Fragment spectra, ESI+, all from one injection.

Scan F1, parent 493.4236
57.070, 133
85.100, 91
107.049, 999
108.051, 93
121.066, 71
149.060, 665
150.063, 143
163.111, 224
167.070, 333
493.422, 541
The ion is C31H57O4+. Another ion of the same compound would help confirm this. (p = 0.97). RT 1019 s.

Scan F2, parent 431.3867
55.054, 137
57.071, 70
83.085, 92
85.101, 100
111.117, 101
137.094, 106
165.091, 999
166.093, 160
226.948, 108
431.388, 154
The ion is C29H51O2+. (p = 1.00). RT 1014 s.

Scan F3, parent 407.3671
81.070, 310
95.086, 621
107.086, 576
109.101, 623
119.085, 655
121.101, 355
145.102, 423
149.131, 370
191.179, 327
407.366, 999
The ion is C30H47+. (p = 0.93). RT 1028 s.

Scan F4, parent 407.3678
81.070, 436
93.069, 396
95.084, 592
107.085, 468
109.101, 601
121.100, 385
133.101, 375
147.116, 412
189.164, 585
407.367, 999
The ion is C30H47+. (p = 0.97). RT 1029 s.

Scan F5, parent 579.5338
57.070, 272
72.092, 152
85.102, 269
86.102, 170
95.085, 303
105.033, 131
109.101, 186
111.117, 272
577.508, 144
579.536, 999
The ion is C37H71O4+. Likely class: Glycerolipids. (p = 0.90). RT 1001 s.

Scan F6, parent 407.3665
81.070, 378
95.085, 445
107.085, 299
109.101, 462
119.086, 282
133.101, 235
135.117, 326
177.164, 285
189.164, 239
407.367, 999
The ion is C30H47+. (p = 0.97). RT 1030 s.

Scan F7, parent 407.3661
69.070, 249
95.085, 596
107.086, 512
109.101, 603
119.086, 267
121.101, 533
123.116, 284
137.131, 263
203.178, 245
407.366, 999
The ion is C30H47+. (p = 0.97). RT 1004 s.

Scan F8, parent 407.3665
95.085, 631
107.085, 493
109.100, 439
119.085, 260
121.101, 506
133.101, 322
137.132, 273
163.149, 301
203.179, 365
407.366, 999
The ion is C30H47+. (p = 0.97). RT 1003 s.

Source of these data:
Source: Nepenthes x ventrata
Acquired on: Bruker Daltonics maXis series
Extract: non-polar (MTBE)
Material: leaf blade
Method: diluted 1:10 injection, positive mode
Treatment: fed Drosophila melanogaster
Time: 72 h
Title: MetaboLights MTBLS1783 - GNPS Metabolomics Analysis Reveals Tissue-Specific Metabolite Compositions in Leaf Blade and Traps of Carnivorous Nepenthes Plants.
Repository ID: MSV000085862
